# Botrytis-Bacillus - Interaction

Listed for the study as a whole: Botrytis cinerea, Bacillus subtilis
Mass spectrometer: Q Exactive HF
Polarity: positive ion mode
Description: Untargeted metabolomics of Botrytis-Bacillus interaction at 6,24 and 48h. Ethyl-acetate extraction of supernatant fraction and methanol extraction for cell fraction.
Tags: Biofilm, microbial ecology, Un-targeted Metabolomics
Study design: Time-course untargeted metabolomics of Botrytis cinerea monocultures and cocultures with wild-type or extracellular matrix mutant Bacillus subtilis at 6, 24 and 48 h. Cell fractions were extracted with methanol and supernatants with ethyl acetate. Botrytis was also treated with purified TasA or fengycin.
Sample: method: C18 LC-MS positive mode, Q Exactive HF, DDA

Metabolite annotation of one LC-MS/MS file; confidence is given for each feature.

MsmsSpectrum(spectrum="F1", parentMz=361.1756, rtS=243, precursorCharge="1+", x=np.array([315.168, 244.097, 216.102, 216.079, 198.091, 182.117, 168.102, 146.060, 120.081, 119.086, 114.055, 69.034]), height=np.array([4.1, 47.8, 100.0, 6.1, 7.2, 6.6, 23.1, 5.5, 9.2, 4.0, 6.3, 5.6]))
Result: Level 4: C19H24N2O5 | [M+H]+.
Peak formulas, by exact mass: 244.097 C14H14NO3+; 216.102 C13H14NO2+; 198.091 C13H12NO+; 182.117 C10H16NO2+; 168.102 C9H14NO2+; 146.060 C9H8NO+; 120.081 C8H10N+; 119.086 C9H11+; 114.055 C5H8NO2+; 69.034 C4H5O+

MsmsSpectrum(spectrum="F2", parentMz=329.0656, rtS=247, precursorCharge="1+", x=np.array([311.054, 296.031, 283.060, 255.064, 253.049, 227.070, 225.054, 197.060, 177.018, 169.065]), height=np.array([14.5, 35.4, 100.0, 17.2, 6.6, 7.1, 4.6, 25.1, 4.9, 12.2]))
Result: Ion C17H13O7+, likely [M+H]+ of C17H12O7; structure open.
Peak formulas, by exact mass: 283.060 C16H11O5+ loss of CH2O2; 197.060 C13H9O2+; 177.018 C9H5O4+; 169.065 C12H9O+

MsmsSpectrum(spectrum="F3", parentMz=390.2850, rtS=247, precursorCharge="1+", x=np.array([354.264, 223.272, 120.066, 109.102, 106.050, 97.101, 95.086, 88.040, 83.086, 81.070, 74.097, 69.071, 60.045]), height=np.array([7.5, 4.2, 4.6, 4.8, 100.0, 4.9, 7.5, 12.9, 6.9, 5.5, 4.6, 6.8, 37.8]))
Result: Level 3: related to the [M+H]+ ion of 3-hydroxyhexadecanoyl serine, CCCCCCCCCCCCCC(O)CC(=O)NC(CO)C(=O)O, with +CH2O (+30.0106 Da). That gives C20H39NO6 ([M+H]+). The formula is firmer than the structure.
Peak formulas, by exact mass: 354.264 C20H36NO4+ loss of 2 H2O; 109.102 C8H13+; 106.050 C3H8NO3+; 97.101 C7H13+; 95.086 C7H11+; 88.040 C3H6NO2+; 83.086 C6H11+; 81.070 C6H9+; 69.071 C5H9+; 60.045 C2H6NO+

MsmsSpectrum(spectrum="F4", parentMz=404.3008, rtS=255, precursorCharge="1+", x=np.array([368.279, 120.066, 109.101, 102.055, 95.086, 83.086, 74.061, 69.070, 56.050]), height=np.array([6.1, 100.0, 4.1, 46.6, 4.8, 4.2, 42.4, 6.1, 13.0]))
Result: Ion C21H42NO6+, likely [M+H]+ of C21H41NO6; structure open.
Peak formulas, by exact mass: 368.279 C21H38NO4+ loss of 2 H2O; 120.066 C4H10NO3+; 109.101 C8H13+; 102.055 C4H8NO2+; 95.086 C7H11+; 83.086 C6H11+; 74.061 C3H8NO+; 69.070 C5H9+; 56.050 C3H6N+

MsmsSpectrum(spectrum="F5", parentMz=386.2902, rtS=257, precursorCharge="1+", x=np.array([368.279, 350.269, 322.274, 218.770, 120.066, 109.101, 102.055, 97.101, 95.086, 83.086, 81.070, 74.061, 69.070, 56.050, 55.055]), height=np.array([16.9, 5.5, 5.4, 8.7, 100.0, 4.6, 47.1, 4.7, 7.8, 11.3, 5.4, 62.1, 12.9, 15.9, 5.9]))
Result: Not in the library, but it fragments like 3-hydroxyhexadecanoyl homoserine (CCCCCCCCCCCCCC(O)CC(=O)NC(CCO)C(=O)O) offset by +12.0000 = +C. Formula C21H39NO5, [M+H]+.
Peak formulas, by exact mass: 368.279 C21H38NO4+ loss of H2O; 350.269 C21H36NO3+ loss of 2 H2O; 322.274 C20H36NO2+ loss of CH2O2 + H2O; 120.066 C4H10NO3+; 109.101 C8H13+; 102.055 C4H8NO2+; 97.101 C7H13+; 95.086 C7H11+; 83.086 C6H11+; 81.070 C6H9+; 74.061 C3H8NO+; 69.070 C5H9+; 56.050 C3H6N+; 55.055 C4H7+

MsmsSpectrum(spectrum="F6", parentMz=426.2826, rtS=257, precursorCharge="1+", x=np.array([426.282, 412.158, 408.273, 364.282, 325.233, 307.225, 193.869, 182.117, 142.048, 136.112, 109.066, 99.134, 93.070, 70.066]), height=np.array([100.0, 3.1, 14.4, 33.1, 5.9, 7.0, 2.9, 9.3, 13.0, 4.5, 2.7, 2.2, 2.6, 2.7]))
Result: Ion C21H41NNaO6+, likely [M+Na]+ of C21H41NO6; structure open.
Peak formulas, by exact mass: 426.282 precursor; 408.273 C21H39NNaO5+ loss of H2O; 307.225 C17H32NaO3+; 182.117 C10H16NO2+; 142.048 C4H9NNaO3+; 136.112 C9H14N+; 109.066 C7H9O+; 93.070 C7H9+; 70.066 C4H8N+

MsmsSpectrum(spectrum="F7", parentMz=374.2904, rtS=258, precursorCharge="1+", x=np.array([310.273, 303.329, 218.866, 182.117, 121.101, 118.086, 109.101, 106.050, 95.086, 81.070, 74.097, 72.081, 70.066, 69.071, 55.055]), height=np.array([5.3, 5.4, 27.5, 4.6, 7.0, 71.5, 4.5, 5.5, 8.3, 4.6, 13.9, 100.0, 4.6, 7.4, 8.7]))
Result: The ion is C20H40NO5+. Class: Carboxylic acids and derivatives.
Peak formulas, by exact mass: 121.101 C9H13+; 118.086 C5H12NO2+; 109.101 C8H13+; 106.050 C3H8NO3+; 95.086 C7H11+; 81.070 C6H9+; 74.097 C4H12N+; 72.081 C4H10N+; 70.066 C4H8N+; 69.071 C5H9+; 55.055 C4H7+

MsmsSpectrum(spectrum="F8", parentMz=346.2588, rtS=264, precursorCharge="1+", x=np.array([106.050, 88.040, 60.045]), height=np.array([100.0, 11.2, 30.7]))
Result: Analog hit: 3-hydroxyhexadecanoyl serine | CCCCCCCCCCCCCC(O)CC(=O)NC(CO)C(=O)O | [M+H]+ | delta -14.0157 | -CH2. Formula C18H35NO5, [M+H]+. Reads as one CH2 fewer (demethylated form or lower homolog).
Peak formulas, by exact mass: 106.050 C3H8NO3+; 88.040 C3H6NO2+; 60.045 C2H6NO+

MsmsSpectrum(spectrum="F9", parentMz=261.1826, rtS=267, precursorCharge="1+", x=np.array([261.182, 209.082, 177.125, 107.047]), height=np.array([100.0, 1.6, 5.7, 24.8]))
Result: The ion is C15H26NaO2+.
Peak formulas, by exact mass: 261.182 precursor; 177.125 C10H18NaO+ loss of C5H8O; 107.047 C5H8NaO+

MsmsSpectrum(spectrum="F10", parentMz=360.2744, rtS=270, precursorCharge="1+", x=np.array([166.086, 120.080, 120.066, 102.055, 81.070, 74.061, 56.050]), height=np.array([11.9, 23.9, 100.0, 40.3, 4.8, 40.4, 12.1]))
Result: Ion C19H38NO5+, likely [M+H]+ of C19H37NO5; structure open.
Chance of each structure for C19H37NO5 [M+H]+: CC(O)C(NC(=O)CCCCCCCCCCCCCCO)C(=O)O (in silico): 0.14; CCCCCCC(O)CCCCCCCC(=O)NC(C(=O)O)C(C)O (in silico): 0.05; none of these: 0.81
Peak formulas, by exact mass: 166.086 C9H12NO2+; 120.080 C8H10N+; 120.066 C4H10NO3+; 102.055 C4H8NO2+; 81.070 C6H9+; 74.061 C3H8NO+; 56.050 C3H6N+

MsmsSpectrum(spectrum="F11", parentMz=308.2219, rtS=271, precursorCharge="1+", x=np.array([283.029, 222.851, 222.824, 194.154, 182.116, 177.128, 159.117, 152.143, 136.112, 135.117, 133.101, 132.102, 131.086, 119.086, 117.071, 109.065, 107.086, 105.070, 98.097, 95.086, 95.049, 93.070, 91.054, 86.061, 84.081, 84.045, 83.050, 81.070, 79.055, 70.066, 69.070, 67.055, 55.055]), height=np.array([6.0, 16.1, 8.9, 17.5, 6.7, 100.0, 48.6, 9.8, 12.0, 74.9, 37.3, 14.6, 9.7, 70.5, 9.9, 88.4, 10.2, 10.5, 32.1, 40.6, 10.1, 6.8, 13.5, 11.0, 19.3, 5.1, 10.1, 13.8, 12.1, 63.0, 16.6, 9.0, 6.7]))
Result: Ion C18H30NO3+, likely [M+H]+ of C18H29NO3; structure open.
Peak formulas, by exact mass: 194.154 C12H20NO+; 177.128 C12H17O+; 159.117 C12H15+; 152.143 C10H18N+; 136.112 C9H14N+; 135.117 C10H15+; 133.101 C10H13+; 132.102 C6H14NO2+; 131.086 C10H11+; 119.086 C9H11+; 117.071 C9H9+; 109.065 C7H9O+; 107.086 C8H11+; 105.070 C8H9+; 98.097 C6H12N+; 95.086 C7H11+; 95.049 C6H7O+; 93.070 C7H9+; 91.054 C7H7+; 86.061 C4H8NO+; 84.081 C5H10N+; 84.045 C4H6NO+; 83.050 C5H7O+; 81.070 C6H9+; 79.055 C6H7+; 70.066 C4H8N+; 69.070 C5H9+; 67.055 C5H7+; 55.055 C4H7+

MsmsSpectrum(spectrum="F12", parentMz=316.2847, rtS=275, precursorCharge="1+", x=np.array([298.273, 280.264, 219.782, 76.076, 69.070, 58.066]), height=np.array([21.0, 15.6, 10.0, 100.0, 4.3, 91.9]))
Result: Ion C18H38NO3+, likely [M+H]+ of C18H37NO3; structure open. Class: Fatty Acyls.
Chance of each structure for C18H37NO3 [M+H]+: CC(O)CNC(=O)CCCCCCCCCCCCCCO (in silico): 0.14; none of these: 0.86
Peak formulas, by exact mass: 280.264 C18H34NO+ loss of 2 H2O; 76.076 C3H10NO+; 69.070 C5H9+; 58.066 C3H8N+

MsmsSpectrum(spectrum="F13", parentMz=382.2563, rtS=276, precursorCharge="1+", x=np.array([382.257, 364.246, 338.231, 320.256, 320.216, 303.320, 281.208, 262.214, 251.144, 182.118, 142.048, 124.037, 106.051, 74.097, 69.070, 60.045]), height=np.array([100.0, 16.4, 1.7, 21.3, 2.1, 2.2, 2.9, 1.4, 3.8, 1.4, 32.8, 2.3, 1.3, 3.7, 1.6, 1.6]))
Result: Ion C19H37NNaO5+, likely [M+Na]+ of C19H37NO5; structure open.
Chance of each structure for C19H37NO5 [M+Na]+: CCCCCCCCCCCCC(O)CC(=O)NC(C(=O)O)C(C)O (in silico): 0.14; none of these: 0.86
Peak formulas, by exact mass: 382.257 precursor; 364.246 C19H35NNaO4+ loss of H2O; 338.231 C17H33NNaO4+ loss of C2H4O; 320.256 C18H35NNaO2+ loss of CH2O3; 262.214 C15H29NNaO+; 182.118 C10H16NO2+; 142.048 C4H9NNaO3+; 124.037 C4H7NNaO2+; 106.051 C3H8NO3+; 74.097 C4H12N+; 69.070 C5H9+; 60.045 C2H6NO+

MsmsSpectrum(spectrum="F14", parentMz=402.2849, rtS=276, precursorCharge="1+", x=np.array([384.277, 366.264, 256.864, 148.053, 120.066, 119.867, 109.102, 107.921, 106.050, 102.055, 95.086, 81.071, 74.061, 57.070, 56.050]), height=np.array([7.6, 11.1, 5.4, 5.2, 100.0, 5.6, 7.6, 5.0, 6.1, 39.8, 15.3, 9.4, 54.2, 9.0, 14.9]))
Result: Ion C21H40NO6+, likely [M+H]+ of C21H39NO6; structure open. Class: Fatty Acyls.
Chance of each structure for C21H39NO6 [M+H]+: CC(O)C(NC(=O)CCCCCCCCCCCCCCCC(=O)O)C(=O)O (in silico): 0.18; none of these: 0.82
Peak formulas, by exact mass: 366.264 C21H36NO4+ loss of 2 H2O; 120.066 C4H10NO3+; 109.102 C8H13+; 106.050 C3H8NO3+; 102.055 C4H8NO2+; 95.086 C7H11+; 81.071 C6H9+; 74.061 C3H8NO+; 57.070 C4H9+; 56.050 C3H6N+

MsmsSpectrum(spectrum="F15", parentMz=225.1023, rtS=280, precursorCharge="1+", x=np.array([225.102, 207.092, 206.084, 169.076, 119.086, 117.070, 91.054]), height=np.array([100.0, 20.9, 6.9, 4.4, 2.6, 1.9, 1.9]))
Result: The ion is C14H13N2O+.
Peak formulas, by exact mass: 225.102 precursor; 207.092 C14H11N2+ loss of H2O; 206.084 C14H10N2+•; 169.076 C11H9N2+ loss of C3H4O; 117.070 C9H9+; 91.054 C7H7+

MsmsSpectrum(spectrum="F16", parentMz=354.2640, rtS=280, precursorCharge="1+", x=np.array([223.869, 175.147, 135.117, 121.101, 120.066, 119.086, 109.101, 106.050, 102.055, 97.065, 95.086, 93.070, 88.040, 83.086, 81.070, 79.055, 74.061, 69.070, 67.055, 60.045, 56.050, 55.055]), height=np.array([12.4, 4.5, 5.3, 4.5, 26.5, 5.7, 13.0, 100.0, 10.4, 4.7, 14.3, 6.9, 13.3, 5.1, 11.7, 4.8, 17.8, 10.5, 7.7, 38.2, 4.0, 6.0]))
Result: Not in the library, but it fragments like FA 14:1 amide of threonine offset by +26.0157 = +C2H2. Ion C20H36NO4+, neutral C20H35NO4. Probably C2H2 more (two carbons and a double bond); the site is not known. Treat the relationship as a lead only.
Peak formulas, by exact mass: 135.117 C10H15+; 121.101 C9H13+; 120.066 C4H10NO3+; 119.086 C9H11+; 109.101 C8H13+; 106.050 C3H8NO3+; 102.055 C4H8NO2+; 97.065 C6H9O+; 95.086 C7H11+; 93.070 C7H9+; 88.040 C3H6NO2+; 83.086 C6H11+; 81.070 C6H9+; 79.055 C6H7+; 74.061 C3H8NO+; 69.070 C5H9+; 67.055 C5H7+; 60.045 C2H6NO+; 56.050 C3H6N+; 55.055 C4H7+

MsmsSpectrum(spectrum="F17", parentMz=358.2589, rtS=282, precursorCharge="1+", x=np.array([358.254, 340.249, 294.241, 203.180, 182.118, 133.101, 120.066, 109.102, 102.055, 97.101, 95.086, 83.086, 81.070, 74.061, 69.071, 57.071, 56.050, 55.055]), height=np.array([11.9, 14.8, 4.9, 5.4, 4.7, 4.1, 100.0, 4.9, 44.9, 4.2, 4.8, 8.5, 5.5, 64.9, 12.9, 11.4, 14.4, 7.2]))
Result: Level 3: related to the [M+H]+ ion of 3-hydroxytetradecanoyl threonine, CCCCCCCCCCCC(O)CC(=O)NC(C(=O)O)C(C)O, with +C (+12.0000 Da). That gives C19H35NO5 ([M+H]+).
Peak formulas, by exact mass: 340.249 C19H34NO4+ loss of H2O; 133.101 C10H13+; 120.066 C4H10NO3+; 109.102 C8H13+; 102.055 C4H8NO2+; 97.101 C7H13+; 95.086 C7H11+; 83.086 C6H11+; 81.070 C6H9+; 74.061 C3H8NO+; 69.071 C5H9+; 57.071 C4H9+; 56.050 C3H6N+; 55.055 C4H7+

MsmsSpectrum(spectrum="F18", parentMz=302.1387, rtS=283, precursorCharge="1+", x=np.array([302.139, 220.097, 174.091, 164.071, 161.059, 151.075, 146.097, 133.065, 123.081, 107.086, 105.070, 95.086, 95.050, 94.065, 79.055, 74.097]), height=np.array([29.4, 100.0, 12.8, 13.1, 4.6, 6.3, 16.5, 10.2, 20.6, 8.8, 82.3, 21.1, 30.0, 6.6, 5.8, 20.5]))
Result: The ion is C17H20NO4+.
Chance of each structure for C17H19NO4 [M+H]+: COc1ccc(NC(=O)C23CCC(C(=O)C2=O)C3(C)C)cc1: 0.16; COc1ccc(N2C(=O)C3C4CC5C(OC2(C)C53)C4O)cc1: 0.12; COc1ccccc1N1C(=O)C2C3CC4C(OC1(C)C42)C3O: 0.11; none of these: 0.61
Peak formulas, by exact mass: 302.139 precursor; 220.097 C12H14NO3+ loss of C5H6O; 174.091 C11H12NO+; 164.071 C9H10NO2+; 151.075 C9H11O2+; 146.097 C10H12N+; 133.065 C9H9O+; 123.081 C8H11O+; 107.086 C8H11+; 105.070 C8H9+; 95.086 C7H11+; 95.050 C6H7O+; 94.065 C6H8N+; 79.055 C6H7+; 74.097 C4H12N+
